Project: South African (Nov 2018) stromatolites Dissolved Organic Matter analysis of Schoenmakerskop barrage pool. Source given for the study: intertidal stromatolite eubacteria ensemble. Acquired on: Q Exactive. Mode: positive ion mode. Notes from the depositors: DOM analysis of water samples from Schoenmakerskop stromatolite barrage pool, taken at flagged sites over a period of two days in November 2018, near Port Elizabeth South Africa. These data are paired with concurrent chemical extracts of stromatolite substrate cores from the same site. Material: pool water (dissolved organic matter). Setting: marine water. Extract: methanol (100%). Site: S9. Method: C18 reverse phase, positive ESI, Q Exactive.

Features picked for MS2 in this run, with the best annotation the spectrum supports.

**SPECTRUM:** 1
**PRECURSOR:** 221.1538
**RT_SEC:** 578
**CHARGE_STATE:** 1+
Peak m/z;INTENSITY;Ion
85.0284;2;C4H5O2+
95.0854;2;C7H11+
105.0698;2;C8H9+
109.0647;2;C7H9O+
119.0854;5;C9H11+
121.1010;2;C9H13+
123.0803;2;C8H11O+ loss of C6H10O
133.1010;11;C10H13+ loss of C4H8O2
135.1166;2;C10H15+ loss of C4H6O2
145.1010;2;C11H13+ loss of C3H8O2
151.0752;8;C9H11O2+ loss of C5H10
161.1324;37;C12H17+ loss of C2H4O2
163.1116;2;C11H15O+ loss of C3H6O
165.0909;2;C10H13O2+ loss of C4H8
175.1479;3;C13H19+ loss of CH2O2
179.1429;4;C12H19O+ loss of C2H2O
185.1322;2;C14H17+ loss of 2 H2O
203.1429;3;C14H19O+ loss of H2O
221.1534;100;C14H21O2+ (precursor)
END
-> Ion formula C14H21O2+; adduct and structure open. (p = 1.00)

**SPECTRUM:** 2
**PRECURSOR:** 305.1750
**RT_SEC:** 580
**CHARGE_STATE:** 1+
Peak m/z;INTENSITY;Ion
81.0701;33;C6H9+
93.0699;31;C7H9+
95.0491;27;C6H7O+
95.0855;45;C7H11+
105.0699;57;C8H9+
107.0855;56;C8H11+
109.0648;37;C7H9O+
109.1012;49;C8H13+
119.0855;39;C9H11+
121.1012;45;C9H13+
123.0804;25;C8H11O+
131.0855;31;C10H11+
133.1011;74;C10H13+
135.0804;36;C9H11O+
143.0855;34;C11H11+
145.1012;30;C11H13+
149.0961;31;C10H13O+
157.1012;35;C12H13+
159.1169;97;C12H15+
161.0961;86;C11H13O+
171.1168;27;C13H15+
185.1323;25;C14H17+
187.1118;39;C13H15O+
203.1066;25;C13H15O2+
245.1536;40;C16H21O2+ loss of C2H4O2
287.1645;41;C18H23O3+ loss of H2O
287.2004;34;
305.1736;100;C18H25O4+ (precursor)
END
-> Ion formula C18H25O4+; adduct and structure open. (p = 1.00)

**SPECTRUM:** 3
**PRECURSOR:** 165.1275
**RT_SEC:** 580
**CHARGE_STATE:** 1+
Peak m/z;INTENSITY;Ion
79.0543;3;C6H7+ loss of C5H10O
81.0700;7;C6H9+ loss of C5H8O
83.0605;4;
83.0855;2;C6H11+ loss of C5H6O
85.0650;3;C5H9O+ loss of C6H8
91.0542;4;C7H7+ loss of C4H10O
93.0699;5;C7H9+ loss of C4H8O
95.0492;42;C6H7O+ loss of C5H10
95.0856;17;C7H11+ loss of C4H6O
105.0699;16;C8H9+ loss of C3H8O
107.0609;2;
107.0856;42;C8H11+ loss of C3H6O
109.0648;16;C7H9O+ loss of C4H8
109.1012;4;C8H13+ loss of C3H4O
119.0856;12;C9H11+ loss of C2H6O
121.1012;8;C9H13+ loss of C2H4O
123.0804;7;C8H11O+ loss of C3H6
123.1168;7;C9H15+ loss of C2H2O
137.0961;5;C9H13O+ loss of C2H4
137.1325;2;C10H17+ loss of CO
147.0803;4;
147.1168;26;C11H15+ loss of H2O
148.0868;5;
165.1273;100;C11H17O+ (precursor)
END
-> Ion formula C11H17O+; adduct and structure open. (p = 1.00)

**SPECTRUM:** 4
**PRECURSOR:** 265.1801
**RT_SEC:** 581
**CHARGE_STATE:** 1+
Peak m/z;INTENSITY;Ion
81.0700;14;C6H9+
93.0699;13;C7H9+
95.0491;19;C6H7O+
95.0855;16;C7H11+
107.0855;16;C8H11+
109.0649;12;C7H9O+
109.1012;13;C8H13+
119.0855;13;C9H11+
121.0648;12;C8H9O+
121.1012;16;C9H13+
131.0854;14;C10H11+
135.0804;14;C9H11O+
145.1011;19;C11H13+
147.1169;12;C11H15+
149.0598;56;C9H9O2+
149.0961;21;C10H13O+
165.1274;100;C11H17O+
173.0960;13;
173.1323;14;C13H17+ loss of C3H8O3
187.1118;22;C13H15O+ loss of C3H10O2
191.1066;13;C12H15O2+ loss of C4H10O
205.1223;73;C13H17O2+ loss of C3H8O
205.1583;17;C14H21O+ loss of C2H4O2
207.1379;89;C13H19O2+ loss of C3H6O
233.1173;74;
233.1537;53;C15H21O2+ loss of CH4O
247.1693;25;C16H23O2+ loss of H2O
265.1799;65;C16H25O3+ (precursor)
END
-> Ion formula C16H25O3+; adduct and structure open. (p = 1.00)

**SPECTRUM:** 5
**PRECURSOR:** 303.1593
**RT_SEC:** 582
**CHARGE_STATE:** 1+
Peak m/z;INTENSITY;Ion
81.0700;38;C6H9+
83.0856;31;C6H11+
93.0699;23;C7H9+
95.0855;49;C7H11+
105.0699;22;C8H9+
107.0855;80;C8H11+
109.0648;22;C7H9O+
109.1012;45;C8H13+
119.0855;27;C9H11+
121.1012;27;C9H13+
123.1168;19;C9H15+
125.0960;71;C8H13O+
133.1011;26;C10H13+
135.0803;32;C9H11O+
145.1012;23;C11H13+
153.0910;27;C9H13O2+
159.0807;19;C11H11O+
159.1169;21;C12H15+
161.0596;19;C10H9O2+
161.0960;39;C11H13O+
195.1012;37;C11H15O3+
203.1065;30;C13H15O2+
243.1379;29;C16H19O2+ loss of C2H4O2
245.1173;24;C15H17O3+ loss of C3H6O
261.1487;62;C16H21O3+ loss of C2H2O
261.1848;37;
285.1846;30;
303.1590;100;C18H23O4+ (precursor)
END
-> Tentative composition C18H23O4+. (p = 0.68)

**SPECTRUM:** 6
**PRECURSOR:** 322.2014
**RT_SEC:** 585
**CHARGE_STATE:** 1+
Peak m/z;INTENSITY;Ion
120.0807;100;C8H10N+
180.1018;30;C10H14NO2+
262.1801;18;C16H24NO2+ loss of C2H4O2
END
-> C18H28NO4+; most likely C18H27NO4 as [M+H]+. No structure assigned. (p = 0.99).
Possible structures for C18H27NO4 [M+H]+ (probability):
  CCCCCC(O)CC(=O)NC(Cc1ccccc1)C(=O)OC (in silico), p=0.11
  something else, p=0.89

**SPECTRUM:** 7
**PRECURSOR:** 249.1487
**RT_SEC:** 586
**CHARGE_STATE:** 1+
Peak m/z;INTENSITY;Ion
81.0700;5;C6H9+
85.0648;31;C5H9O+
95.0854;5;C7H11+
113.0232;8;C5H5O3+
121.1010;18;C9H13+
135.0802;8;C9H11O+
137.1323;6;C10H17+
149.0596;7;C9H9O2+
161.1324;5;C12H17+ loss of C3H4O3
175.0753;9;C11H11O2+ loss of C4H10O
175.1115;6;C12H15O+ loss of C3H6O2
179.0701;41;C10H11O3+ loss of C5H10
189.1272;8;C13H17O+ loss of C2H4O2
193.0857;7;C11H13O3+ loss of C4H8
203.1429;5;C14H19O+ loss of CH2O2
213.1272;8;C15H17O+ loss of 2 H2O
231.1379;100;C15H19O2+ loss of H2O
249.1484;89;C15H21O3+ (precursor)
END
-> C15H21O3+; most likely C15H20O3 as [M+H]+. No structure assigned. (p = 0.88)

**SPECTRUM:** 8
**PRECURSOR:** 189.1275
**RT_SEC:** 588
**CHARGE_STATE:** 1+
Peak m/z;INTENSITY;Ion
81.0337;5;C5H5O+
91.0543;4;C7H7+ loss of C6H10O
93.0699;2;C7H9+ loss of C6H8O
95.0491;2;C6H7O+ loss of C7H10
105.0699;9;C8H9+ loss of C5H8O
107.0855;2;C8H11+ loss of C5H6O
117.0699;2;C9H9+ loss of C4H8O
119.0855;11;C9H11+ loss of C4H6O
121.0648;2;C8H9O+ loss of C5H8
128.0620;3;C10H8+•
129.0698;2;C10H9+ loss of C3H8O
131.0855;4;C10H11+ loss of C3H6O
133.0649;2;C9H9O+ loss of C4H8
133.1011;4;C10H13+ loss of C3H4O
141.0699;2;C11H9+ loss of C2H8O
143.0856;6;C11H11+ loss of C2H6O
145.1012;15;C11H13+ loss of C2H4O
146.1090;2;
147.0805;7;C10H11O+ loss of C3H6
147.1168;16;C11H15+ loss of C2H2O
156.0934;13;C12H12+•
159.0806;2;C11H11O+ loss of C2H6
159.1169;3;C12H15+ loss of CH2O
161.0963;3;C11H13O+ loss of C2H4
161.1325;3;C12H17+ loss of CO
171.1169;23;C13H15+ loss of H2O
174.1040;6;C12H14O+•
189.1274;100;C13H17O+ (precursor)
END
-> Ion formula C13H17O+; adduct and structure open. (p = 1.00)

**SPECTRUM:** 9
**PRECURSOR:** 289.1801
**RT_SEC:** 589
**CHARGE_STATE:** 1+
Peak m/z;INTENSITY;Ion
81.0701;14;C6H9+
93.0700;12;C7H9+
95.0856;17;C7H11+
105.0699;12;C8H9+
107.0855;20;C8H11+
109.0648;17;C7H9O+
109.1013;14;C8H13+
119.0855;14;C9H11+
121.1011;13;C9H13+
123.0804;17;C8H11O+
125.0961;12;C8H13O+
133.1012;14;C10H13+
135.0805;11;C9H11O+
145.1012;13;C11H13+
149.0961;12;C10H13O+
159.1169;13;C12H15+
161.0960;10;C11H13O+
163.1119;11;C11H15O+
173.0963;11;C12H13O+
185.1325;10;C14H17+
187.1116;13;C13H15O+
189.1273;19;C13H17O+
191.1430;34;C13H19O+ loss of C5H6O2
229.1225;11;C15H17O2+ loss of C3H8O
229.1589;11;C16H21O+ loss of C2H4O2
231.1383;22;C15H19O2+ loss of C3H6O
271.1693;23;C18H23O2+ loss of H2O
289.1790;100;C18H25O3+ (precursor)
END
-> Ion formula C18H25O3+; adduct and structure open. (p = 1.00)

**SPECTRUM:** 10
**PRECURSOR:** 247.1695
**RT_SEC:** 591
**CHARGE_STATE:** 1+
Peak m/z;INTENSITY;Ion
119.0854;2;C9H11+
125.0960;2;C8H13O+
131.0854;2;C10H11+
135.0803;2;C9H11O+
137.0960;14;C9H13O+
145.0647;9;C10H9O+
145.1011;9;C11H13+
149.0961;5;C10H13O+ loss of C6H10O
151.1116;4;C10H15O+ loss of C6H8O
155.0854;2;
158.0725;3;
159.0804;4;C11H11O+ loss of C5H12O
161.0960;2;C11H13O+ loss of C5H10O
173.0960;35;C12H13O+ loss of C4H10O
187.1115;3;C13H15O+ loss of C3H8O
187.1479;3;C14H19+ loss of C2H4O2
189.0908;3;C12H13O2+ loss of C4H10
191.1065;2;C12H15O2+ loss of C4H8
204.1143;2;
205.1223;46;C13H17O2+ loss of C3H6
215.1431;7;C15H19O+ loss of CH4O
219.1743;2;C15H23O+ loss of CO
247.1692;100;C16H23O2+ (precursor)
END
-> Ion formula C16H23O2+; adduct and structure open. (p = 1.00)

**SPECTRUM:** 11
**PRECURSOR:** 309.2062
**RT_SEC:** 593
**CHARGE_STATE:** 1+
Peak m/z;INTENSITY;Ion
83.0857;18;C6H11+
85.0285;9;C4H5O2+
87.0441;9;C4H7O2+
95.0855;13;C7H11+
109.1012;9;C8H13+
115.0390;100;C5H7O3+
119.0855;14;C9H11+
123.0440;10;C7H7O2+
133.1011;30;C10H13+
137.0597;34;C8H9O2+
137.0960;9;C9H13O+
147.1168;15;C11H15+
151.1117;15;C10H15O+
153.0546;17;C8H9O3+
161.0961;11;C11H13O+
165.0546;40;C9H9O3+
175.1117;26;C12H15O+
179.1066;30;C11H15O2+
193.1223;92;C12H17O2+
197.0807;17;C10H13O4+
221.1173;59;C13H17O3+ loss of C5H12O
225.1485;13;C13H21O3+ loss of C5H8O
239.1277;12;C13H19O4+ loss of C5H10
249.1849;23;C16H25O2+ loss of C2H4O2
253.1434;28;C14H21O4+ loss of C4H8
277.1795;15;C17H25O3+ loss of CH4O
281.2111;59;C17H29O3+ loss of CO
309.2080;11;C18H29O4+ (precursor)
END
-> Ion formula C18H29O4+; adduct and structure open. (p = 1.00)

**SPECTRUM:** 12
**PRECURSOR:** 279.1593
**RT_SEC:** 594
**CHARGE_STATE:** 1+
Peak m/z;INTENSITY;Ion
81.0700;27;C6H9+
93.0699;18;C7H9+
95.0855;32;C7H11+
105.0699;17;C8H9+
107.0855;24;C8H11+
109.0647;14;C7H9O+
109.1012;25;C8H13+
119.0856;18;C9H11+
121.1012;19;C9H13+
131.0858;12;C10H11+
133.1010;18;C10H13+
135.0803;18;C9H11O+
135.1168;14;C10H15+
145.1013;17;C11H13+
147.1168;13;C11H15+
149.0233;14;C8H5O3+
159.1168;19;C12H15+
163.0754;100;C10H11O2+
173.1324;12;C13H17+
177.0910;26;C11H13O2+
187.1121;12;C13H15O+ loss of C3H8O3
205.1223;98;C13H17O2+ loss of C3H6O2
219.1381;44;C14H19O2+ loss of C2H4O2
229.1226;18;C15H17O2+ loss of CH6O2
247.1330;65;C15H19O3+ loss of CH4O
261.1487;22;C16H21O3+ loss of H2O
261.1849;21;
279.1595;62;C16H23O4+ (precursor)
END
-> C16H23O4+; most likely C16H22O4 as [M+H]+. No structure assigned. (p = 0.83)

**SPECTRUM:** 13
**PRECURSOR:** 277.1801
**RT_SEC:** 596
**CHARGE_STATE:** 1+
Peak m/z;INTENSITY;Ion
91.0541;8;C7H7+
93.0698;5;C7H9+
105.0698;29;C8H9+
107.0854;10;C8H11+
119.0855;44;C9H11+
121.1010;6;C9H13+
123.0803;9;C8H11O+
131.0855;7;C10H11+
133.1010;100;C10H13+
143.0854;10;C11H11+
145.1010;12;C11H13+
149.0960;13;C10H13O+
157.1011;16;C12H13+
159.1168;28;C12H15+
161.0960;62;C11H13O+
161.1322;10;C12H17+
170.1088;6;
171.1167;6;C13H15+
173.1324;5;C13H17+
175.1116;9;C12H15O+
175.1478;6;C13H19+
185.1323;30;C14H17+ loss of C3H8O3
187.1115;7;C13H15O+ loss of C4H10O2
193.1221;14;C12H17O2+ loss of C5H8O
199.1479;13;C15H19+ loss of C2H6O3
203.1429;18;C14H19O+ loss of C3H6O2
221.1171;7;C13H17O3+ loss of C4H8
277.1799;10;C17H25O3+ (precursor)
END
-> Ion formula C17H25O3+; adduct and structure open. (p = 1.00) May be an in-source fragment of 11.

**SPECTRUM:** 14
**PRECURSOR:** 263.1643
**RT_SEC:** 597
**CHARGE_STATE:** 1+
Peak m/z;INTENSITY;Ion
81.0700;9;C6H9+
93.0698;9;C7H9+
95.0855;9;C7H11+
105.0698;11;C8H9+
107.0855;11;C8H11+
109.0648;10;C7H9O+
109.1012;8;C8H13+
119.0855;17;C9H11+
121.1011;14;C9H13+
123.0803;8;C8H11O+
133.0646;10;C9H9O+
133.1011;23;C10H13+
137.0960;11;C9H13O+
145.1010;9;C11H13+
147.0804;7;C10H11O+
147.1167;22;C11H15+
157.1011;8;C12H13+
161.0961;13;C11H13O+
161.1325;8;C12H17+
171.1168;7;C13H15+ loss of C3H8O3
175.1123;7;C12H15O+ loss of C4H8O2
175.1480;50;C13H19+ loss of C3H4O3
185.1324;9;C14H17+ loss of C2H6O3
189.1272;8;C13H17O+ loss of C3H6O2
203.1429;48;C14H19O+ loss of C2H4O2
231.1379;10;C15H19O2+ loss of CH4O
245.1536;6;C16H21O2+ loss of H2O
263.1642;100;C16H23O3+ (precursor)
END
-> Ion formula C16H23O3+; adduct and structure open. (p = 1.00)

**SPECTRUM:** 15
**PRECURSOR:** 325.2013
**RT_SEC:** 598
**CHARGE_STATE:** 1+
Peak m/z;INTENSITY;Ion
81.0700;8;C6H9+
93.0699;6;C7H9+
95.0855;10;C7H11+
107.0855;7;C8H11+
109.0648;8;C7H9O+
109.1012;8;C8H13+
119.0855;7;C9H11+
121.1011;7;C9H13+
131.0854;5;C10H11+
133.1010;5;C10H13+
135.0807;4;C9H11O+
137.0961;5;C9H13O+
145.1012;6;C11H13+
149.0961;8;C10H13O+
159.0806;8;C11H11O+
159.1167;5;C12H15+
173.0961;12;C12H13O+
191.1067;12;C12H15O2+
201.0909;16;
215.1431;4;C15H19O+
219.1014;10;
233.1534;8;C15H21O2+ loss of C3H8O3
237.1102;4;
247.1693;18;C16H23O2+ loss of C2H6O3
249.1853;8;C16H25O2+ loss of C2H4O3
275.1641;100;C17H23O3+ loss of CH6O2
293.1749;32;C17H25O4+ loss of CH4O
325.2011;15;C18H29O5+ (precursor)
END
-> Ion formula C18H29O5+; adduct and structure open. (p = 1.00)

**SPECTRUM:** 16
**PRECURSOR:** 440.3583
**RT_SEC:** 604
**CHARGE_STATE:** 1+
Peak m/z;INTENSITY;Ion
81.0700;12;C6H9+
83.0856;9;C6H11+
85.1012;27;C6H13+
89.0597;53;C4H9O2+
93.0698;11;C7H9+
95.0490;8;C6H7O+
95.0854;10;C7H11+
97.1010;8;C7H13+
101.0961;8;C6H13O+
105.0697;8;C8H9+
107.0854;14;C8H11+
109.0647;8;C7H9O+
109.1012;13;C8H13+
115.1117;61;C7H15O+
117.0909;42;C6H13O2+
119.0856;11;C9H11+
123.0802;8;C8H11O+
125.0959;7;C8H13O+
133.0859;33;C6H13O3+
133.1009;8;C10H13+
149.0961;7;C10H13O+
163.1115;16;C11H15O+
173.1535;100;C10H21O2+
177.1120;10;C8H17O4+
223.1322;16;C13H19O3+
231.1953;8;C13H27O3+
283.1751;13;C12H27O7+
423.3312;28;C22H47O7+ loss of NH3
END
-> C22H50NO7+; most likely C22H46O7 as [M+NH4]+. No structure assigned. (p = 0.97).
Possible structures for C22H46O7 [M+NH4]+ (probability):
  CCCCOCC(C)OCC(C)OCC(C)OCC(C)OCC(C)OCC(C)O, p=0.24
  CCCCOC(C)COC(C)COC(C)COC(C)COC(C)COC(C)CO, p=0.07
  something else, p=0.69

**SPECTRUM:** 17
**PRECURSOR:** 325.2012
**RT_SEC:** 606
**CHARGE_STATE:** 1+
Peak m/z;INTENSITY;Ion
111.0438;6;C6H7O2+
153.0543;9;C8H9O3+
181.0491;5;C9H9O4+
191.1062;6;C12H15O2+
209.1168;100;C12H17O3+
237.1116;84;C13H17O4+ loss of C5H12O
269.1378;17;C14H21O5+ loss of C4H8
293.1741;6;C17H25O4+ loss of CH4O
END
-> C18H29O5+; most likely C18H28O5 as [M+H]+. No structure assigned. (p = 0.84)

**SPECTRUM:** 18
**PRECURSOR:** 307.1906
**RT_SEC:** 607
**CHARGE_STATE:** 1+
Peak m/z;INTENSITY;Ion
81.0700;10;C6H9+
85.0649;24;C5H9O+
93.0700;8;C7H9+
95.0855;12;C7H11+
105.0699;6;C8H9+
107.0855;10;C8H11+
109.0648;7;C7H9O+
109.1012;10;C8H13+
119.0856;7;C9H11+
121.1011;8;C9H13+
131.0855;5;C10H11+
133.1011;6;C10H13+
135.0803;5;C9H11O+
145.1011;8;C11H13+
149.0963;7;C10H13O+
159.1166;5;C12H15+
165.1274;19;C11H17O+
173.1324;5;C13H17+
191.1066;7;C12H15O2+
219.1382;6;C14H19O2+ loss of C4H8O2
219.1741;8;C15H23O+ loss of C3H4O3
221.9408;7;
222.9442;7;
247.1694;27;C16H23O2+ loss of C2H4O2
275.1641;100;C17H23O3+ loss of CH4O
289.1800;8;C18H25O3+ loss of H2O
289.2159;9;
307.1903;42;C18H27O4+ (precursor)
END
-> Ion formula C18H27O4+; adduct and structure open. (p = 0.99)

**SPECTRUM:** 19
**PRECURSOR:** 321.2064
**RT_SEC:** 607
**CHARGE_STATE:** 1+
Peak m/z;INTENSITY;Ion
81.0700;9;C6H9+
85.0648;6;C5H9O+
93.0699;7;C7H9+
95.0855;10;C7H11+
97.0284;24;C5H5O2+
105.0698;6;C8H9+
107.0855;10;C8H11+
109.1012;8;C8H13+
119.0855;9;C9H11+
121.1011;6;C9H13+
123.0804;6;C8H11O+
133.1011;6;C10H13+
135.0804;7;C9H11O+
135.1167;5;C10H15+
137.0960;11;C9H13O+
145.1011;6;C11H13+
151.1116;8;C10H15O+
159.1170;5;C12H15+
163.1118;6;C11H15O+
177.1273;7;C12H17O+
191.1067;5;C12H15O2+
191.1429;42;C13H19O+
193.1588;6;C13H21O+
219.1380;90;C14H19O2+
233.1171;10;C14H17O3+ loss of C5H12O
289.1799;24;C18H25O3+ loss of CH4O
303.2320;13;
321.2062;100;C19H29O4+ (precursor)
END
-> C19H29O4+; most likely C19H28O4 as [M+H]+. No structure assigned. (p = 0.72)

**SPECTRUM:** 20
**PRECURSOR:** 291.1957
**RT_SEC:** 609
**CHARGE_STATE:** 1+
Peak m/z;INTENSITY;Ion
85.1013;8;C6H13+
89.0597;12;
151.0965;6;
231.1381;8;C15H19O2+ loss of C3H8O
233.1535;4;C15H21O2+ loss of C3H6O
249.1849;100;C16H25O2+ loss of C2H2O
273.1848;6;C18H25O2+ loss of H2O
291.1956;57;C18H27O3+ (precursor)
END
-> Ion formula C18H27O3+; adduct and structure open. (p = 1.00)

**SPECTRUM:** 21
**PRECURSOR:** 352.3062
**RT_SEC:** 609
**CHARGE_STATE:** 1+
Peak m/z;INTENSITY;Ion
83.0856;8;C6H11+
85.1013;53;C6H13+
89.0597;100;
107.0702;8;C4H11O3+
133.0858;57;
151.0965;8;C6H15O4+
173.1536;4;C10H21O2+
177.1121;15;
195.1226;78;C8H19O5+
335.2791;65;C18H39O5+ loss of NH3
END
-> C18H42NO5+; most likely C18H38O5 as [M+NH4]+. No structure assigned. (p = 0.99).
Possible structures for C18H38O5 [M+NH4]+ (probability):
  2-[2-[2-(2-decoxyethoxy)ethoxy]ethoxy]ethanol, CCCCCCCCCCOCCOCCOCCOCCO, p=0.37
  2-[2-[2-[2-(8-methylnonoxy)ethoxy]ethoxy]ethoxy]ethanol, CC(C)CCCCCCCOCCOCCOCCOCCO, p=0.05
  something else, p=0.58

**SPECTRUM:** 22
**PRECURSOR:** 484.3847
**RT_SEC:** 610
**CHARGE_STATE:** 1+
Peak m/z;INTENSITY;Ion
81.0701;5;C6H9+
83.0857;10;C6H11+
85.1013;39;C6H13+
87.0442;5;C4H7O2+
89.0598;100;C4H9O2+
95.0855;4;C7H11+
107.0856;5;C8H11+
117.0910;5;C6H13O2+
133.0859;66;C6H13O3+
141.1635;6;C10H21+
177.1121;20;C8H17O4+
229.2162;6;C14H29O2+
273.2424;5;
327.2012;16;C14H31O8+
467.3575;23;C24H51O8+ loss of NH3
END
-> C24H54NO8+; most likely C24H50O8 as [M+NH4]+. No structure assigned. (p = 0.99).
Possible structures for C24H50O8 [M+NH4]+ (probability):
  CCCCCCCCCCOCCOCCOCCOCCOCCOCCOCCO, p=0.50
  something else, p=0.50
